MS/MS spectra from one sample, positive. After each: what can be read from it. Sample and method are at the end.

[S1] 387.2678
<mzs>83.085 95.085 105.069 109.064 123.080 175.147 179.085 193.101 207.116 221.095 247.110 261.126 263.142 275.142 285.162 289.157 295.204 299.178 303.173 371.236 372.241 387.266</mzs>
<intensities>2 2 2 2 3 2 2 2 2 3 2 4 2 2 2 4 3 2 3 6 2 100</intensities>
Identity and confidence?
The ion is best explained as C28H35O+. Eluted at 11.3 min.

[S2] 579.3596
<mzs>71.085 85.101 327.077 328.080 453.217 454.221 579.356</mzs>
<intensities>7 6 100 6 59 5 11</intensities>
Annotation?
Peaks explained: 453.217 C27H34O4P+, 327.077 C18H16O4P+, 85.101 C6H13+, 71.085 C5H11+. C36H52O4P+; most likely C36H51O4P as [M+H]+. No structure assigned. Likely class: Organic phosphoric acids and derivatives. (p = 0.97). Eluted at 12.7 min.
Candidates for C36H51O4P [M+H]+, with the chance of each: bis(4-nonylphenyl) phenyl phosphate, CCCCCCCCCc1ccc(OP(=O)(Oc2ccccc2)Oc2ccc(CCCCCCCCC)cc2)cc1 (0.05); bis(2-nonylphenyl) phenyl phosphate, CCCCCCCCCc1ccccc1OP(=O)(Oc1ccccc1)Oc1ccccc1CCCCCCCCC (0.05); none of these (0.90)

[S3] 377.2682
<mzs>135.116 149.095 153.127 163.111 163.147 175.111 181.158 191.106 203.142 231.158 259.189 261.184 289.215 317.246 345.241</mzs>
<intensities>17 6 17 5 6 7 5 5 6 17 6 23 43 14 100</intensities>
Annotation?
Peaks explained: 345.241 C22H33O3+, 289.215 C19H29O2+, 261.184 C17H25O2+. The ion is C23H37O4+. (p = 0.99). Eluted at 10.9 min.

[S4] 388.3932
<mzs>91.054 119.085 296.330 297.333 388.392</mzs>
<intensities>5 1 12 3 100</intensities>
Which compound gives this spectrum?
N-Benzyldimethylstearyl ammonium, CCCCCCCCCCCCCCCCCC[N+](C)(C)Cc1ccccc1 or a close isomer (C27H50N, [M]+). Likely class: Benzene and substituted derivatives. (p = 0.95). Eluted at 10.0 min.
Candidates for C27H50N [M]+, with the chance of each: N-Benzyldimethylstearyl ammonium, CCCCCCCCCCCCCCCCCC[N+](C)(C)Cc1ccccc1 (0.95); none of these (0.05)

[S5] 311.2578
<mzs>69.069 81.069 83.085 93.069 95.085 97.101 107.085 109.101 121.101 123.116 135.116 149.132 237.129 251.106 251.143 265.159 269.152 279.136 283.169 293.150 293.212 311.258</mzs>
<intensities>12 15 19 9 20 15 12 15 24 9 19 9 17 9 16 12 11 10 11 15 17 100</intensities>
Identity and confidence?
The ion is C19H35O3+. (p = 1.00). Eluted at 8.9 min.

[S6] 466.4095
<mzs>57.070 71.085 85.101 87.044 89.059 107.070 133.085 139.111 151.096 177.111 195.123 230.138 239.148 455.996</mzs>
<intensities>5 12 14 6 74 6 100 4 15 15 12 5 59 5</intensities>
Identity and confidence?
Fragments: 239.148 C10H23O6+, 151.096 C6H15O4+, 85.101 C6H13+. C25H56NO6+; most likely C25H52O6 as [M+NH4]+. No structure assigned. Likely class: Organooxygen compounds. (p = 0.94). Eluted at 10.9 min.
Candidates for C25H52O6 [M+NH4]+, with the chance of each: CCCCCCCCCCCCCCCOCCOCCOCCOCCOCCO (0.53); none of these (0.47)

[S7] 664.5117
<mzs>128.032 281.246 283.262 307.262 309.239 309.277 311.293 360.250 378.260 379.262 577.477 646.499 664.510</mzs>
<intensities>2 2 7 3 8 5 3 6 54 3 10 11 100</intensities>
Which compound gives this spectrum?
Main product ions: 646.499 C37H69NNaO6+, 577.477 C34H66NaO5+, 378.260 C20H37NNaO4+, 309.239 C17H34NaO3+. C37H71NNaO7+; most likely C37H71NO7 as [M+Na]+. No structure assigned. Likely class: Carboxylic acids and derivatives. (p = 0.97). Eluted at 12.9 min.
Candidates for C37H71NO7 [M+Na]+, with the chance of each: CC(C)CCCCCCCCCCCC(O)CC(=O)OC(CCCCCCCCCCCC(C)C)CC(=O)NC(CO)C(=O)O (in silico) (0.16); none of these (0.84)

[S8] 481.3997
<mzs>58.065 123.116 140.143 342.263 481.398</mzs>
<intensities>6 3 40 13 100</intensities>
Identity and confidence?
Fragment formulas: 342.263 C19H36NO4+, 140.143 C9H18N+, 123.116 C9H15+, 58.065 C3H8N+. C28H53N2O4+; most likely C28H52N2O4 as [M+H]+. No structure assigned. Likely class: Fatty Acyls. (p = 0.98). Eluted at 13.9 min.
Candidates for C28H52N2O4 [M+H]+, with the chance of each: Bis(2,2,6,6-tetramethyl-4-piperidyl)sebacate, CC1(C)CC(OC(=O)CCCCCCCCC(=O)OC2CC(C)(C)NC(C)(C)C2)CC(C)(C)N1 (0.30); CCCCCCCC(C(=O)OC1CC(C)(C)NC(C)(C)C1)C(=O)OC1CC(C)(C)NC(C)(C)C1 (0.04); none of these (0.66)

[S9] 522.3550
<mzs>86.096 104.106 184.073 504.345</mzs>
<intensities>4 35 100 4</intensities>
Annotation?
Assigned ions: 184.073 C5H15NO4P+, 104.106 C5H14NO+, 86.096 C5H12N+. Lipid: LPC 18:1 (C26H52NO7P, [M+H]+). Eluted at 9.4 min.

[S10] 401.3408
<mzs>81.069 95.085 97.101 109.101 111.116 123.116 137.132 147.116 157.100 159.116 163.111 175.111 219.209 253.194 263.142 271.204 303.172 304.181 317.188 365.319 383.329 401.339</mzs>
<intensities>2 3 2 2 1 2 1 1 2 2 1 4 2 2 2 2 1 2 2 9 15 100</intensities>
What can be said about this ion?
Fragments: 383.329 C27H43O+, 365.319 C27H41+, 175.111 C12H15O+, 159.116 C12H15+, 109.101 C8H13+, 95.085 C7H11+. The ion is C27H45O2+. (p = 1.00). Eluted at 11.4 min.

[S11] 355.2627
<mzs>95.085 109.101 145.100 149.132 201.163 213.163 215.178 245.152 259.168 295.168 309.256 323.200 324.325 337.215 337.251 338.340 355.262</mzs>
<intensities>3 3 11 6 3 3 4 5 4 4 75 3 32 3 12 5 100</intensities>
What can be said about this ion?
Assigned ions: 337.251 C24H33O+, 309.256 C23H33+, 149.132 C11H17+, 145.100 C11H13+. C24H35O2+; most likely C24H38O4 as [M+H-2H2O]+. No structure assigned. (p = 0.93). Eluted at 9.5 min.
Candidates for C24H38O4 [M+H-2H2O]+, with the chance of each: 12-Ketolithocholic acid, CC(CCC(=O)O)C1CCC2C3CCC4CC(O)CCC4(C)C3CC(=O)C12C (0.35); CC(CC(O)C(=O)O)C1CCC2C3CCC4CCCCC4(C)C3CC(=O)C12C (0.05); 7beta-Hydroxy-12-oxo-5beta-cholan-24-oic Acid, CC(CCC(=O)O)C1CCC2C3C(O)CC4CCCCC4(C)C3CC(=O)C12C (0.04); CC(CCC(=O)O)C1CCC2C3CCC4CCCC(O)C4(C)C3CC(=O)C12C (0.03); none of these (0.53)

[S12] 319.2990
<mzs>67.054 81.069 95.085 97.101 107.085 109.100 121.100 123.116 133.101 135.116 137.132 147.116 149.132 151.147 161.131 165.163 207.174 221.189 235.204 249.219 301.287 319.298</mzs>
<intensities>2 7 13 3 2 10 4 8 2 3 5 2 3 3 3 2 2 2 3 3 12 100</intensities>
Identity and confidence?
Peaks explained: 301.287 C22H37+, 123.116 C9H15+, 109.100 C8H13+, 95.085 C7H11+. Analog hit: FA 18:2 | [M+H-H2O]+ | delta +56.0626 | +C4H8. (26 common, 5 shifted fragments) Ion formula C22H39O+. Likely change: C4H8 more (longer chain). Treat the relationship as a lead only. Eluted at 11.5 min.

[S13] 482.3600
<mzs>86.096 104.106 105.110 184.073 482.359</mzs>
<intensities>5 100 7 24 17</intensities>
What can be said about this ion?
Characteristic ions: 184.073 phosphocholine head group, 104.106 choline. C24H52NO6P, seen as [M+H]+: LPC O-16:0. (ether lysophosphatidylcholine). Eluted at 9.5 min.

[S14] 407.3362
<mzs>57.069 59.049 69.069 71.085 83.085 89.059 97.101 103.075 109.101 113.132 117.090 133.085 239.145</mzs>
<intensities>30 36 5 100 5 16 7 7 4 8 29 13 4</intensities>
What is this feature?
Main product ions: 117.090 C6H13O2+, 71.085 C5H11+, 59.049 C3H7O+, 57.069 C4H9+. C22H47O6+; most likely C22H46O6 as [M+H]+. No structure assigned. Likely class: Organooxygen compounds. (p = 0.97). Eluted at 10.1 min.

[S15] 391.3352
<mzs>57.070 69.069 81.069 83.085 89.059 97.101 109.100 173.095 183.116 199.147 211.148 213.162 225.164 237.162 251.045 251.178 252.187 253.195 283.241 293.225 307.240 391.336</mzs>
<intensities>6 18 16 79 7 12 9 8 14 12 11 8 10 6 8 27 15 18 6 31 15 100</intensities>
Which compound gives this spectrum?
Assigned ions: 293.225 C22H29+, 251.178 C19H23+, 83.085 C6H11+, 69.069 C5H9+. The ion is C29H43+. Likely class: Steroids and steroid derivatives. (p = 0.99). Eluted at 11.8 min.
Candidates for C29H46O2 [M+H-2H2O]+, with the chance of each: CCC(C=CC(C)C1CC=C2C3=C(CCC21C)C1(C)CCC(O)CC1(O)CC3)C(C)C (0.10); none of these (0.90)

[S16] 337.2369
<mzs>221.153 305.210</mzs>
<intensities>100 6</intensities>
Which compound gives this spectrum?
Fragment formulas: 305.210 C19H29O3+, 221.153 C14H21O2+. C20H33O4+; most likely C20H32O4 as [M+H]+. No structure assigned. (p = 0.91). Eluted at 10.2 min.

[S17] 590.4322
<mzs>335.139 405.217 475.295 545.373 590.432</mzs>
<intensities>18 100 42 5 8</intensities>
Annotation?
Fragments: 475.295 C28H44O4P+, 405.217 C23H34O4P+, 335.139 C18H24O4P+. The ion is best explained as C35H61NO4P+. Eluted at 12.2 min.

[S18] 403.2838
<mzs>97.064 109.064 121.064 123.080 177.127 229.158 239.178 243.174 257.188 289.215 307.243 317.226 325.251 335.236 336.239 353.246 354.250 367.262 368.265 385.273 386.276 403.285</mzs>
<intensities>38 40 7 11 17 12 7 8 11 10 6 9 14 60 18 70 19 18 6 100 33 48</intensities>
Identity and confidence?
Fragments: 385.273 C25H37O3+, 353.246 C24H33O2+, 335.236 C24H31O+. The ion is C25H39O4+. Likely class: Steroids and steroid derivatives. (p = 1.00). Eluted at 9.3 min.

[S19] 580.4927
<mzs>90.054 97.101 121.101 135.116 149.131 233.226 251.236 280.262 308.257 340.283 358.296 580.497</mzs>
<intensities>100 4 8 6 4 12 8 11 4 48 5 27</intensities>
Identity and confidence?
Fragment formulas: 340.283 C20H38NO3+, 90.054 C3H8NO2+. The ion is C35H66NO5+. Likely class: Carboxylic acids and derivatives. (p = 1.00). Eluted at 13.6 min.

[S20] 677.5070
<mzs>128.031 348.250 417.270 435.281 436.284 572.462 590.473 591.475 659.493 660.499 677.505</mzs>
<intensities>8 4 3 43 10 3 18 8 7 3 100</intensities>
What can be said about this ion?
Fragments: 435.281 C22H40N2NaO5+, 128.031 C3H7NNaO3+. C37H70N2NaO7+; most likely C37H70N2O7 as [M+Na]+. No structure assigned. Likely class: Carboxylic acids and derivatives. (p = 0.99). Eluted at 12.8 min.
Candidates for C37H70N2O7 [M+Na]+, with the chance of each: CC(C)CCCCCCCCCCCC(=O)OC(CCCCCCCCCCCC(C)C)CC(=O)NCC(=O)NC(CO)C(=O)O (0.48); NAGlySer 15:0/17:0, CCCCCCCCCCCCCCC(=O)OC(CCCCCCCC)CCCCCCCC(=O)NCC(=O)NC(CO)C(=O)O (0.07); CCCC(C)CCCCCCCCCC(CC(=O)NCC(=O)NC(CO)C(=O)O)OC(=O)CCCCCCCCCCCC(C)C (0.05); none of these (0.40)

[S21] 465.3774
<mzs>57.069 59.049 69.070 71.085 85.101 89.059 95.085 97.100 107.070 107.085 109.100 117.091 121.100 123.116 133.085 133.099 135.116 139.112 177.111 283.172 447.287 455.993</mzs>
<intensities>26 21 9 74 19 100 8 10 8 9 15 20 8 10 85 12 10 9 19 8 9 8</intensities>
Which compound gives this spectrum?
Main product ions: 117.091 C6H13O2+, 109.100 C8H13+, 85.101 C6H13+, 71.085 C5H11+, 59.049 C3H7O+, 57.069 C4H9+. C25H53O7+; most likely C25H52O7 as [M+H]+. No structure assigned. Likely class: Organooxygen compounds. (p = 0.91). Eluted at 10.4 min.
Candidates for C25H52O7 [M+H]+, with the chance of each: CCCCCCCCCCCCCOCCOCCOCCOCCOCCOCCO (0.30); CC(C)CCCCCCCCCCOCCOCCOCCOCCOCCOCCO (0.12); none of these (0.58)

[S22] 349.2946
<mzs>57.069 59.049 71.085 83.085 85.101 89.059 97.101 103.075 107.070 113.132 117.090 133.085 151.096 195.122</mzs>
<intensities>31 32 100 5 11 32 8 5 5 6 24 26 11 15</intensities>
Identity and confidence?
Fragments: 117.090 C6H13O2+, 71.085 C5H11+, 59.049 C3H7O+, 57.069 C4H9+. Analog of 3,6,9,12-Tetraoxatetracosan-1-ol (CCCCCCCCCCCCOCCOCCOCCOCCO); mass difference -14.0157, -CH2. (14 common, 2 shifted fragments) That gives C19H40O5 ([M+H]+). Treat the relationship as a lead only. Eluted at 9.8 min.

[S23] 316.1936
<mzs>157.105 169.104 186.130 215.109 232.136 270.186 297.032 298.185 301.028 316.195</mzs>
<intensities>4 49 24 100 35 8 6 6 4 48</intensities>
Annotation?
Peaks explained: 270.186 C15H28NOS+, 232.136 C11H22NO2S+, 215.109 C11H19O2S+, 186.130 C10H20NS+, 169.104 C10H17S+, 157.105 C9H17S+. C16H30NO3S+; most likely C16H29NO3S as [M+H]+. No structure assigned. (p = 0.90). Eluted at 8.8 min.

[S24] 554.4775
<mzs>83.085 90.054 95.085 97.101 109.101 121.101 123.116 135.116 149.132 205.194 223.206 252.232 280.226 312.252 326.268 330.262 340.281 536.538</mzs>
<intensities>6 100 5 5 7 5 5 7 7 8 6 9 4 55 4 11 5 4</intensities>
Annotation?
Fragments: 330.262 C18H36NO4+, 312.252 C18H34NO3+, 252.232 C16H30NO+, 205.194 C15H25+, 109.101 C8H13+, 90.054 C3H8NO2+. C33H64NO5+; most likely C33H63NO5 as [M+H]+. No structure assigned. Likely class: Carboxylic acids and derivatives. (p = 0.99). Eluted at 13.2 min.
Candidates for C33H63NO5 [M+H]+, with the chance of each: COC(=O)CNC(=O)CC(CCCCCCCCCC(C)C)OC(=O)CCCCCCCCCCCC(C)C (in silico) (0.21); none of these (0.79)

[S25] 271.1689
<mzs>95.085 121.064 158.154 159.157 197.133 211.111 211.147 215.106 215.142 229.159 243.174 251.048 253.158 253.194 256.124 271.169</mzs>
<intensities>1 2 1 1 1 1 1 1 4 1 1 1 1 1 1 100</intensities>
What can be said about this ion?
Main product ions: 215.142 C15H19O+, 211.147 C16H19+, 121.064 C8H9O+. The ion is C18H23O2+. (p = 0.98). Eluted at 10.0 min.

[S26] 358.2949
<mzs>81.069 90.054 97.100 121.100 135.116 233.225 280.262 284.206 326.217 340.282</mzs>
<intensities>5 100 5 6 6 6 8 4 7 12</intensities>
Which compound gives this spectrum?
Peaks explained: 340.282 C20H38NO3+, 280.262 C18H34NO+, 121.100 C9H13+, 90.054 C3H8NO2+. The ion is C20H40NO4+. Likely class: Carboxylic acids and derivatives. (p = 1.00). Eluted at 10.2 min.

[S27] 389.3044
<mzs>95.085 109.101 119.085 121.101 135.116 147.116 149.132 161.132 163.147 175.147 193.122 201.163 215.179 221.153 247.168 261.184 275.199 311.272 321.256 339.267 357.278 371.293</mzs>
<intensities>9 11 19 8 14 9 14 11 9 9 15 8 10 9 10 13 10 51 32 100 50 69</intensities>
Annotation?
Fragment formulas: 371.293 C25H39O2+, 357.278 C24H37O2+, 339.267 C24H35O+, 321.256 C24H33+, 311.272 C23H35+, 119.085 C9H11+. The ion is C25H41O3+. Likely class: Steroids and steroid derivatives. (p = 1.00). Eluted at 9.8 min.

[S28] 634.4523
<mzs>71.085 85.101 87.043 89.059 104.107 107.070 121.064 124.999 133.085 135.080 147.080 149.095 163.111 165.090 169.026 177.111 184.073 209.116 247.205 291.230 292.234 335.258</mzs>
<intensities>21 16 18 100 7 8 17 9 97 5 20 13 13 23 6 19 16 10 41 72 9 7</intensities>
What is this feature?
Assigned ions: 291.230 C19H31O2+, 247.205 C17H27O+, 133.085 C6H13O3+, 89.059 C4H9O2+. The ion is C33H64NO10+. (p = 1.00). Eluted at 9.9 min.

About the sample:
Source given for the study: environmental samples
Mass spectrometer: LTQ Orbitrap Elite
Preparation in this study: Water extracted by PPL solid-phase extraction; aerosol collected on quartz fiber filters and extracted; LC-MS/MS in positive mode on LTQ Orbitrap Elite.
Material: seawater or river water
Extract: PPL solid-phase extraction
Site: Imperial Beach
Method: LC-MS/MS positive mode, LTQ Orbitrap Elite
Setting: pier ocean water
Latitude and longitude as deposited: 32.58 N, 117.14 W
Data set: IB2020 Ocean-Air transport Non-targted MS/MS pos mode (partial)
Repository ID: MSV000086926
